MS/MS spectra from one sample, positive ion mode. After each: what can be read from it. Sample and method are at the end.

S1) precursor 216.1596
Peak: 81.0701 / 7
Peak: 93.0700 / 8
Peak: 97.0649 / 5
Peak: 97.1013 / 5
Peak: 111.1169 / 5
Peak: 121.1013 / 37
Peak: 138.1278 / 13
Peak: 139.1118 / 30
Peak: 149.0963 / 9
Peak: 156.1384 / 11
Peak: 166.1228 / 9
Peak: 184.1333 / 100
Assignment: Ion C11H22NO3+, likely [M+H]+ of C11H21NO3; structure open. Estimated probability 1.00. Elutes at 6.6 min.
Peaks: 81.0701 C6H9+; 93.0700 C7H9+; 97.0649 C6H9O+; 97.1013 C7H13+; 111.1169 C8H15+; 121.1013 C9H13+; 138.1278 C9H16N+; 139.1118 C9H15O+; 149.0963 C10H13O+; 156.1384 C9H18NO+; 166.1228 C10H16NO+; 184.1333 C10H18NO2+

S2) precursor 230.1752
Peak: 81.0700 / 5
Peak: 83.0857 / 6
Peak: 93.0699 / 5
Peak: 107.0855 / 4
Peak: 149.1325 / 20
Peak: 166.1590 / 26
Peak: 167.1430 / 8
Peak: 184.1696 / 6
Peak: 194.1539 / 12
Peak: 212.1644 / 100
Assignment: Ion C12H24NO3+, likely [M+H]+ of C12H23NO3; structure open. Class: Fatty Acyls. Estimated probability 0.98. Elutes at 6.7 min.
Peaks: 81.0700 C6H9+; 83.0857 C6H11+; 93.0699 C7H9+; 107.0855 C8H11+; 149.1325 C11H17+; 166.1590 C11H20N+; 167.1430 C11H19O+; 184.1696 C11H22NO+; 194.1539 C12H20NO+; 212.1644 C12H22NO2+
Ranked candidates for C12H23NO3 [M+H]+: 12-amino-12-oxododecanoic acid, NC(=O)CCCCCCCCCCC(=O)O (in silico), p=21%; other, p=79%

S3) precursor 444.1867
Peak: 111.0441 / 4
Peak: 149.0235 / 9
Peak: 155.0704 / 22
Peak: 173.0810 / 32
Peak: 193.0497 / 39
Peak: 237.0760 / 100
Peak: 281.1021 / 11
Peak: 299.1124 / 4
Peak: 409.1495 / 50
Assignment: Ion C20H30NO10+, likely [M+NH4]+ of C20H26O10; structure open. Estimated probability 0.93. Elutes at 6.8 min.
Peaks: 111.0441 C6H7O2+; 149.0235 C8H5O3+; 155.0704 C8H11O3+; 173.0810 C8H13O4+; 193.0497 C10H9O4+; 237.0760 C12H13O5+; 281.1021 C14H17O6+; 299.1124 C14H19O7+; 409.1495 C20H25O9+

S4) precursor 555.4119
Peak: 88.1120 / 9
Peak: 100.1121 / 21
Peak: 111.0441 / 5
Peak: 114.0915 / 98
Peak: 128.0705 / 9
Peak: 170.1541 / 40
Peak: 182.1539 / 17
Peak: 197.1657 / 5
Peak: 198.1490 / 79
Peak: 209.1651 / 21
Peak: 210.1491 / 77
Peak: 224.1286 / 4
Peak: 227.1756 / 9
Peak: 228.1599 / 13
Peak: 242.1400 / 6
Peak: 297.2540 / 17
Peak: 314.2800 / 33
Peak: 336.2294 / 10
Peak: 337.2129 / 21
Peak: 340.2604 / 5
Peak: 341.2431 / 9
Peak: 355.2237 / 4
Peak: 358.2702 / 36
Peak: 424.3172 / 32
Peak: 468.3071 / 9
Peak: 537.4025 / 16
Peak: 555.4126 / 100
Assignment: Ion C29H55N4O6+, likely [M+H]+ of C29H54N4O6; structure open. Class: Fatty Acyls. Estimated probability 0.99. Elutes at 6.6 min.
Peaks: 88.1120 C5H14N+; 100.1121 C6H14N+; 111.0441 C6H7O2+; 114.0915 C6H12NO+; 128.0705 C6H10NO2+; 170.1541 C10H20NO+; 182.1539 C11H20NO+; 197.1657 C11H21N2O+; 198.1490 C11H20NO2+; 209.1651 C12H21N2O+; 210.1491 C12H20NO2+; 224.1286 C12H18NO3+; 227.1756 C12H23N2O2+; 228.1599 C12H22NO3+; 297.2540 C17H33N2O2+; 314.2800 C17H36N3O2+; 336.2294 C18H30N3O3+; 337.2129 C18H29N2O4+; 340.2604 C18H34N3O3+; 341.2431 C18H33N2O4+; 355.2237 C18H31N2O5+; 358.2702 C18H36N3O4+; 424.3172 C23H42N3O4+; 468.3071 C24H42N3O6+; 537.4025 C29H53N4O5+; 555.4126 precursor

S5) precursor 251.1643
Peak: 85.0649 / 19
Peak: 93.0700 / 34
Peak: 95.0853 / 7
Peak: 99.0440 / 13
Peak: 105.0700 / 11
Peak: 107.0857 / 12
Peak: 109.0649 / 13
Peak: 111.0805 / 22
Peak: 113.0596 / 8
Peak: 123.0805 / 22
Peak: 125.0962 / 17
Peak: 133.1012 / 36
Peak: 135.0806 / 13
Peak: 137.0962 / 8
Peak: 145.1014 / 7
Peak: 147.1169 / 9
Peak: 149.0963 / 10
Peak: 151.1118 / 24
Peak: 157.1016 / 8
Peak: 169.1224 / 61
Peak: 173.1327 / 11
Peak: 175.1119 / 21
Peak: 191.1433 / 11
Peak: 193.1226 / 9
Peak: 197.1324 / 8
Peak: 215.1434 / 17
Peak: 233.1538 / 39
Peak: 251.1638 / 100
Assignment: Ion formula C15H23O3+; adduct and structure open. Estimated probability 1.00. Elutes at 6.7 min.
Peaks: 85.0649 C5H9O+; 93.0700 C7H9+; 95.0853 C7H11+; 99.0440 C5H7O2+; 105.0700 C8H9+; 107.0857 C8H11+; 109.0649 C7H9O+; 111.0805 C7H11O+; 113.0596 C6H9O2+; 123.0805 C8H11O+; 125.0962 C8H13O+; 133.1012 C10H13+; 135.0806 C9H11O+; 137.0962 C9H13O+; 145.1014 C11H13+; 147.1169 C11H15+; 149.0963 C10H13O+; 151.1118 C10H15O+; 157.1016 C12H13+; 169.1224 C10H17O2+; 173.1327 C13H17+; 175.1119 C12H15O+; 191.1433 C13H19O+; 193.1226 C12H17O2+; 197.1324 C15H17+; 215.1434 C15H19O+; 233.1538 C15H21O2+; 251.1638 precursor

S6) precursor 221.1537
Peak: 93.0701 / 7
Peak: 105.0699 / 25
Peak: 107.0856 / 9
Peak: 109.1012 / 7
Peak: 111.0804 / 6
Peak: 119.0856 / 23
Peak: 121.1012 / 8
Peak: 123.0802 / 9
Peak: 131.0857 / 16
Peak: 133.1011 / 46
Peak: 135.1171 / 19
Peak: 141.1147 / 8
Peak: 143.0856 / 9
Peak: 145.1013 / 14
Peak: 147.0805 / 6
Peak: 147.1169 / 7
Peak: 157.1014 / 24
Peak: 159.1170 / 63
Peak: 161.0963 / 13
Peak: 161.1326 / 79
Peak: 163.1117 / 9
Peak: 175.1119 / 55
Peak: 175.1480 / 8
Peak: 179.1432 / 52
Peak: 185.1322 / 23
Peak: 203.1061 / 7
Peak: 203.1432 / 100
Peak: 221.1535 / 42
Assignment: Ion formula C14H21O2+; adduct and structure open. Estimated probability 0.99. Elutes at 6.4 min.
Peaks: 93.0701 C7H9+; 105.0699 C8H9+; 107.0856 C8H11+; 109.1012 C8H13+; 111.0804 C7H11O+; 119.0856 C9H11+; 121.1012 C9H13+; 123.0802 C8H11O+; 131.0857 C10H11+; 133.1011 C10H13+; 135.1171 C10H15+; 143.0856 C11H11+; 145.1013 C11H13+; 147.0805 C10H11O+; 147.1169 C11H15+; 157.1014 C12H13+; 159.1170 C12H15+; 161.0963 C11H13O+; 161.1326 C12H17+; 163.1117 C11H15O+; 175.1119 C12H15O+; 175.1480 C13H19+; 179.1432 C12H19O+; 185.1322 C14H17+; 203.1432 C14H19O+; 221.1535 precursor

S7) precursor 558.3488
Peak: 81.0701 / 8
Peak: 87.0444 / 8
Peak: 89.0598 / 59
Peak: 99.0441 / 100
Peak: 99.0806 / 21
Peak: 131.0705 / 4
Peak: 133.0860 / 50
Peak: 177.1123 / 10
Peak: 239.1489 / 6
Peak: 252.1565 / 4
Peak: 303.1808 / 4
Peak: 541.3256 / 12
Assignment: Ion C25H52NO12+, likely [M+NH4]+ of C25H48O12; structure open. Estimated probability 0.98. Elutes at 6.7 min.
Peaks: 81.0701 C6H9+; 87.0444 C4H7O2+; 89.0598 C4H9O2+; 99.0441 C5H7O2+; 99.0806 C6H11O+; 131.0705 C6H11O3+; 133.0860 C6H13O3+; 177.1123 C8H17O4+; 239.1489 C10H23O6+; 303.1808 C15H27O6+

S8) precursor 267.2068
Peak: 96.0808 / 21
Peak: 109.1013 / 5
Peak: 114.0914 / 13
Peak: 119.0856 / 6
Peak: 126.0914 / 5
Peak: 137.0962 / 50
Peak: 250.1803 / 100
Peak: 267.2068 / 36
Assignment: Ion formula C15H27N2O2+; adduct and structure open. Estimated probability 0.99. Elutes at 6.7 min.
Peaks: 96.0808 C6H10N+; 109.1013 C8H13+; 114.0914 C6H12NO+; 119.0856 C9H11+; 126.0914 C7H12NO+; 137.0962 C9H13O+; 250.1803 C15H24NO2+; 267.2068 precursor

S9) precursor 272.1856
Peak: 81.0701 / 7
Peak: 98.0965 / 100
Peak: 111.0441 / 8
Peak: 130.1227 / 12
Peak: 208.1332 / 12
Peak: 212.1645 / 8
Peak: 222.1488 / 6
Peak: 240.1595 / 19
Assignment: Ion formula C14H26NO4+; adduct and structure open. Class: Fatty Acyls. Estimated probability 1.00. Elutes at 6.4 min.
Peaks: 81.0701 C6H9+; 98.0965 C6H12N+; 111.0441 C6H7O2+; 130.1227 C7H16NO+; 208.1332 C12H18NO2+; 212.1645 C12H22NO2+; 222.1488 C13H20NO2+; 240.1595 C13H22NO3+

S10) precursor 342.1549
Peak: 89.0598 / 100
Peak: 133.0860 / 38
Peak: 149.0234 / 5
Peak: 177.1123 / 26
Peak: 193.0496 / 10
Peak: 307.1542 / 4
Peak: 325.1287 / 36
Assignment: Ion C16H24NO7+, likely [M+NH4]+ of C16H20O7; structure open. Class: Benzene and substituted derivatives. Estimated probability 0.97. Elutes at 6.6 min.
Peaks: 89.0598 C4H9O2+; 133.0860 C6H13O3+; 149.0234 C8H5O3+; 177.1123 C8H17O4+; 193.0496 C10H9O4+; 325.1287 C16H21O7+
Ranked candidates for C16H20O7 [M+NH4]+: O=C1OCCOCCOCCOCCOC(=O)c2cccc1c2, p=25%; O=C1OCCOCCOCCOCCOC(=O)c2ccccc21, p=24%; other, p=51%

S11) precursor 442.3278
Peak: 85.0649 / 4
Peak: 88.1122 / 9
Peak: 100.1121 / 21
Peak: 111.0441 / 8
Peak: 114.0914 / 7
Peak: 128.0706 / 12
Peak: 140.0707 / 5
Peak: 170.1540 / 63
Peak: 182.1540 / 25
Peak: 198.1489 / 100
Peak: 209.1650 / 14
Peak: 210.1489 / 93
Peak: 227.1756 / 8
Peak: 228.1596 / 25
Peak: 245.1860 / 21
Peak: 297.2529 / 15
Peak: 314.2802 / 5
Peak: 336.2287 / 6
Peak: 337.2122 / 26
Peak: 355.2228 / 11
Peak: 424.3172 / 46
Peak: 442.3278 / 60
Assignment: Ion formula C23H44N3O5+; adduct and structure open. Estimated probability 0.98. Elutes at 6.5 min.
Peaks: 85.0649 C5H9O+; 88.1122 C5H14N+; 100.1121 C6H14N+; 111.0441 C6H7O2+; 114.0914 C6H12NO+; 128.0706 C6H10NO2+; 140.0707 C7H10NO2+; 170.1540 C10H20NO+; 182.1540 C11H20NO+; 198.1489 C11H20NO2+; 209.1650 C12H21N2O+; 210.1489 C12H20NO2+; 227.1756 C12H23N2O2+; 228.1596 C12H22NO3+; 245.1860 C12H25N2O3+; 314.2802 C17H36N3O2+; 355.2228 C18H31N2O5+; 424.3172 C23H42N3O4+; 442.3278 precursor

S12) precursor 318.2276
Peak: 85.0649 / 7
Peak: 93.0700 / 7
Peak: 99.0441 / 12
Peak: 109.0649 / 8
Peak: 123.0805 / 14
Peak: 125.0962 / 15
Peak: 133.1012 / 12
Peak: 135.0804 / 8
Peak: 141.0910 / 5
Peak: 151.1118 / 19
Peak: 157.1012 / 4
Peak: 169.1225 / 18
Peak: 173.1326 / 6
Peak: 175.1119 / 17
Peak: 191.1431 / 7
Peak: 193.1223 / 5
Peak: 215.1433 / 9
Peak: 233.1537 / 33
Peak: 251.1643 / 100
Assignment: Ion C16H32NO5+, likely [M+NH4]+ of C16H28O5; structure open. Estimated probability 0.91. Elutes at 6.4 min.
Peaks: 85.0649 C5H9O+; 93.0700 C7H9+; 99.0441 C5H7O2+; 109.0649 C7H9O+; 123.0805 C8H11O+; 125.0962 C8H13O+; 133.1012 C10H13+; 135.0804 C9H11O+; 141.0910 C8H13O2+; 151.1118 C10H15O+; 157.1012 C12H13+; 169.1225 C10H17O2+; 173.1326 C13H17+; 191.1431 C13H19O+; 215.1433 C15H19O+; 233.1537 C15H21O2+; 251.1643 C15H23O3+

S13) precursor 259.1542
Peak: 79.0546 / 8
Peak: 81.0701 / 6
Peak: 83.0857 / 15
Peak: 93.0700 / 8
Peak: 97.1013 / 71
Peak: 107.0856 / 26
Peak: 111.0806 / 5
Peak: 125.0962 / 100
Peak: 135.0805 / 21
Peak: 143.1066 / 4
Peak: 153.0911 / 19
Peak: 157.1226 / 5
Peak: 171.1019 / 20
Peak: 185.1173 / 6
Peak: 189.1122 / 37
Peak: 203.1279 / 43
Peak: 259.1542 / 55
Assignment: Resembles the [M+H]+ spectrum of Diethyl 2-methyl-3-oxosuccinate (CCOC(=O)C(=O)C(C)C(=O)OCC, m/z 203.0914); the precursor differs by +C4H8. That gives C13H22O5 ([M+H]+). The scaffold is a hypothesis. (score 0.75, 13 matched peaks). Elutes at 6.5 min.
Peaks: 79.0546 C6H7+; 81.0701 C6H9+; 83.0857 C6H11+; 93.0700 C7H9+; 97.1013 C7H13+; 107.0856 C8H11+; 125.0962 C8H13O+; 135.0805 C9H11O+; 153.0911 C9H13O2+; 157.1226 C9H17O2+; 185.1173 C10H17O3+; 203.1279 C10H19O4+; 259.1542 precursor

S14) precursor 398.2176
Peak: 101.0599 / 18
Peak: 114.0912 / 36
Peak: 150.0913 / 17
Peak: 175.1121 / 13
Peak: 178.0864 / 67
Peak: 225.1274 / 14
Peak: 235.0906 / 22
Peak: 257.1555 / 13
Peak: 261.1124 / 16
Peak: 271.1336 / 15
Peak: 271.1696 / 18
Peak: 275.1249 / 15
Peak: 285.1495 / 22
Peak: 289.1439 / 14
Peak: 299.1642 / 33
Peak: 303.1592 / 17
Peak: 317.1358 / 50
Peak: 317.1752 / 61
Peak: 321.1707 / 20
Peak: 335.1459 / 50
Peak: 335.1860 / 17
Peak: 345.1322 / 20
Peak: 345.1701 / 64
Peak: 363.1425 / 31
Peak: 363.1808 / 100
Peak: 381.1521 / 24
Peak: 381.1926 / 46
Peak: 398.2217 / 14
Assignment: Ion formula C20H32NO7+; adduct and structure open. Estimated probability 1.00. Elutes at 6.7 min.
Peaks: 101.0599 C5H9O2+; 150.0913 C9H12NO+; 175.1121 C12H15O+; 178.0864 C10H12NO2+; 271.1336 C17H19O3+; 271.1696 C18H23O2+; 285.1495 C18H21O3+; 289.1439 C17H21O4+; 299.1642 C19H23O3+; 303.1592 C18H23O4+; 317.1752 C19H25O4+; 321.1707 C18H25O5+; 335.1860 C19H27O5+; 345.1701 C20H25O5+; 363.1808 C20H27O6+; 398.2217 precursor

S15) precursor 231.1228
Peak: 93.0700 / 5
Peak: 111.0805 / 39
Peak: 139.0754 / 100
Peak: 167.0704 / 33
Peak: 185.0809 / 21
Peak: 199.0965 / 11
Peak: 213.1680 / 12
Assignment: Ion C11H19O5+, likely [M+H]+ of C11H18O5; structure open. Estimated probability 0.96. Elutes at 6.7 min.
Peaks: 93.0700 C7H9+; 111.0805 C7H11O+; 139.0754 C8H11O2+; 167.0704 C9H11O3+; 185.0809 C9H13O4+; 199.0965 C10H15O4+
Ranked candidates for C11H18O5 [M+H]+: dimethyl 4-oxononanedioate, COC(=O)CCCCC(=O)CCC(=O)OC, p=18%; other, p=82%

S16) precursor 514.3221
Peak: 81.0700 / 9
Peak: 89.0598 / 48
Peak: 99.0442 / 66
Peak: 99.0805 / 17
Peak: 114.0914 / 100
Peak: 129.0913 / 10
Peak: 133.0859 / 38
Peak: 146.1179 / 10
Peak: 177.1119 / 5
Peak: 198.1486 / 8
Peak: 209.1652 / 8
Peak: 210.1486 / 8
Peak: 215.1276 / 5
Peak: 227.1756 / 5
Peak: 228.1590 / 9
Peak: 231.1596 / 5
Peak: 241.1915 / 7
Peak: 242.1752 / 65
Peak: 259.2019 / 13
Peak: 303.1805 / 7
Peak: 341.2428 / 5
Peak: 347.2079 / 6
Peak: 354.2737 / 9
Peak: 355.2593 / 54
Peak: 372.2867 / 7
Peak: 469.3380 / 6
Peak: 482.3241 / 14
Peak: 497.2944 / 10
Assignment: Ion formula C23H48NO11+; adduct and structure open. Estimated probability 0.97. Elutes at 6.6 min.
Peaks: 81.0700 C6H9+; 89.0598 C4H9O2+; 99.0442 C5H7O2+; 99.0805 C6H11O+; 129.0913 C7H13O2+; 133.0859 C6H13O3+; 177.1119 C8H17O4+; 198.1486 C11H20NO2+; 210.1486 C12H20NO2+; 215.1276 C11H19O4+; 228.1590 C12H22NO3+; 231.1596 C12H23O4+; 242.1752 C13H24NO3+; 497.2944 C23H45O11+

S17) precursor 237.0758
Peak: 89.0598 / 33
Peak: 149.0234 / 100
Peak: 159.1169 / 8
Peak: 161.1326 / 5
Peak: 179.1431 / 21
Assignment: Ion formula C12H13O5+; adduct and structure open. Estimated probability 1.00. Elutes at 6.7 min.
Peaks: 89.0598 C4H9O2+; 149.0234 C8H5O3+

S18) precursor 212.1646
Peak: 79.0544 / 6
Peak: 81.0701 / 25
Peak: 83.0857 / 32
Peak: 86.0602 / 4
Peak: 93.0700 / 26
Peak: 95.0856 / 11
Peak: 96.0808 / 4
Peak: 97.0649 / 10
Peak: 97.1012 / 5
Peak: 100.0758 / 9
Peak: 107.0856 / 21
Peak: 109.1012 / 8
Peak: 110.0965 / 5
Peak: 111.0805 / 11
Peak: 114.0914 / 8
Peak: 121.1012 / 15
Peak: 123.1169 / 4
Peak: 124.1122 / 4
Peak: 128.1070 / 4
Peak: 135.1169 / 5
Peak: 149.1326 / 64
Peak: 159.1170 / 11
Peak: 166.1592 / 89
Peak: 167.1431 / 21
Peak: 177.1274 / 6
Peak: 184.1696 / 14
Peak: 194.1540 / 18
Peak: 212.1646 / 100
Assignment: Ion formula C12H22NO2+; adduct and structure open. Estimated probability 1.00. Elutes at 6.7 min.
Peaks: 79.0544 C6H7+; 81.0701 C6H9+; 83.0857 C6H11+; 86.0602 C4H8NO+; 93.0700 C7H9+; 95.0856 C7H11+; 96.0808 C6H10N+; 97.0649 C6H9O+; 97.1012 C7H13+; 100.0758 C5H10NO+; 107.0856 C8H11+; 109.1012 C8H13+; 110.0965 C7H12N+; 111.0805 C7H11O+; 114.0914 C6H12NO+; 121.1012 C9H13+; 123.1169 C9H15+; 124.1122 C8H14N+; 128.1070 C7H14NO+; 135.1169 C10H15+; 149.1326 C11H17+; 159.1170 C12H15+; 166.1592 C11H20N+; 167.1431 C11H19O+; 177.1274 C12H17O+; 184.1696 C11H22NO+; 194.1540 C12H20NO+; 212.1646 precursor

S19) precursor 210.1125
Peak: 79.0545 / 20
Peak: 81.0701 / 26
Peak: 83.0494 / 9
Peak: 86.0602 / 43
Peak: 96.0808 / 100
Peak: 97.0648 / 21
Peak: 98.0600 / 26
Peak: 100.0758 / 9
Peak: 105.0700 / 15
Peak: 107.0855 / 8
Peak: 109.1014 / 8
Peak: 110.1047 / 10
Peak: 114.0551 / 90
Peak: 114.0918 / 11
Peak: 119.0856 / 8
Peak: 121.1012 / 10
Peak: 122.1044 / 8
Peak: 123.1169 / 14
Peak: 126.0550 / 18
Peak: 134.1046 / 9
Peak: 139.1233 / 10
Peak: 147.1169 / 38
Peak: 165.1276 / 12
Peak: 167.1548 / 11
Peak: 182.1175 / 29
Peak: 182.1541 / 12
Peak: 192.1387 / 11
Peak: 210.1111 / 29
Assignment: Ion formula C11H16NO3+; adduct and structure open. Estimated probability 1.00. Elutes at 6.4 min.
Peaks: 79.0545 C6H7+; 81.0701 C6H9+; 83.0494 C5H7O+; 86.0602 C4H8NO+; 96.0808 C6H10N+; 97.0648 C6H9O+; 98.0600 C5H8NO+; 100.0758 C5H10NO+; 105.0700 C8H9+; 107.0855 C8H11+; 109.1014 C8H13+; 114.0551 C5H8NO2+; 114.0918 C6H12NO+; 119.0856 C9H11+; 121.1012 C9H13+; 123.1169 C9H15+; 126.0550 C6H8NO2+; 182.1175 C10H16NO2+; 210.1111 precursor

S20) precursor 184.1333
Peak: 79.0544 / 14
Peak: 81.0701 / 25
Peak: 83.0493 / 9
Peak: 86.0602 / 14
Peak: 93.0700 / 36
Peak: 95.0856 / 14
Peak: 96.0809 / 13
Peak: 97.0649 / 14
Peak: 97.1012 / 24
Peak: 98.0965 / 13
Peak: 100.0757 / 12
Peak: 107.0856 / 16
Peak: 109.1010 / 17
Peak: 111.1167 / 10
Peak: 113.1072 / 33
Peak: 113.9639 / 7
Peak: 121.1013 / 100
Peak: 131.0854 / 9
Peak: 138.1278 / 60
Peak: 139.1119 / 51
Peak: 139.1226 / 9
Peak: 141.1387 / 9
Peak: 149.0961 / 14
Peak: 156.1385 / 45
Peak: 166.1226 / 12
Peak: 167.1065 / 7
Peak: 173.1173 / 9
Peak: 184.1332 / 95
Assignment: Ion formula C10H18NO2+; adduct and structure open. Estimated probability 1.00. Elutes at 6.6 min.
Peaks: 79.0544 C6H7+; 81.0701 C6H9+; 83.0493 C5H7O+; 86.0602 C4H8NO+; 93.0700 C7H9+; 95.0856 C7H11+; 96.0809 C6H10N+; 97.0649 C6H9O+; 97.1012 C7H13+; 98.0965 C6H12N+; 100.0757 C5H10NO+; 107.0856 C8H11+; 109.1010 C8H13+; 111.1167 C8H15+; 121.1013 C9H13+; 131.0854 C10H11+; 138.1278 C9H16N+; 139.1119 C9H15O+; 149.0961 C10H13O+; 156.1385 C9H18NO+; 166.1226 C10H16NO+; 167.1065 C10H15O2+; 184.1332 precursor

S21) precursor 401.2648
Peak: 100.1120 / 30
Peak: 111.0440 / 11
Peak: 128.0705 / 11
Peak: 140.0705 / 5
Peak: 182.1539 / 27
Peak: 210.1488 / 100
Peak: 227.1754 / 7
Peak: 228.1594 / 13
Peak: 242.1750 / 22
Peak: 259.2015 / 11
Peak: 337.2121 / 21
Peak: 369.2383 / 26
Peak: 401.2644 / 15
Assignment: Ion C20H37N2O6+, likely [M+H]+ of C20H36N2O6; structure open. Estimated probability 1.00. Elutes at 6.4 min.
Peaks: 100.1120 C6H14N+; 111.0440 C6H7O2+; 128.0705 C6H10NO2+; 140.0705 C7H10NO2+; 182.1539 C11H20NO+; 210.1488 C12H20NO2+; 227.1754 C12H23N2O2+; 228.1594 C12H22NO3+; 242.1750 C13H24NO3+; 259.2015 C13H27N2O3+; 337.2121 C18H29N2O4+; 369.2383 C19H33N2O5+; 401.2644 precursor
Ranked candidates for C20H36N2O6 [M+H]+: COC(=O)CCCCC(=O)NCCCCCCNC(=O)CCCCC(=O)OC, p=24%; O=C(O)CCCCCC(=O)NCCCCCCNC(=O)CCCCCC(=O)O, p=3%; other, p=73%

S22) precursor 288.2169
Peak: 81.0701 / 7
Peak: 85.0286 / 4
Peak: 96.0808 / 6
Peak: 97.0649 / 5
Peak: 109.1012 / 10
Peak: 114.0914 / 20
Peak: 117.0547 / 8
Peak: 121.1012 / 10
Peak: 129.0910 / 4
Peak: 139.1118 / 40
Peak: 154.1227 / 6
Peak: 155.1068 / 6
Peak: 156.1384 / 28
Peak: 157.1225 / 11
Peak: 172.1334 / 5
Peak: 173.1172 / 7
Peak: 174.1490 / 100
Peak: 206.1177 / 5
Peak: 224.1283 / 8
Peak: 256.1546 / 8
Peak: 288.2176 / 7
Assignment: Ion formula C15H30NO4+; adduct and structure open. Estimated probability 0.99. Elutes at 6.4 min.
Peaks: 81.0701 C6H9+; 85.0286 C4H5O2+; 96.0808 C6H10N+; 97.0649 C6H9O+; 109.1012 C8H13+; 114.0914 C6H12NO+; 117.0547 C5H9O3+; 121.1012 C9H13+; 129.0910 C7H13O2+; 139.1118 C9H15O+; 154.1227 C9H16NO+; 155.1068 C9H15O2+; 156.1384 C9H18NO+; 157.1225 C9H17O2+; 172.1334 C9H18NO2+; 173.1172 C9H17O3+; 174.1490 C9H20NO2+; 288.2176 precursor

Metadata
Source given for the study: environmental samples
Instrument: Q Exactive
Setting: coral reef
Material: reef water dissolved organic matter
Study: Moorea2021 Diel PearlJam Recharge
Keywords: Coral reefs, DOM
Accession: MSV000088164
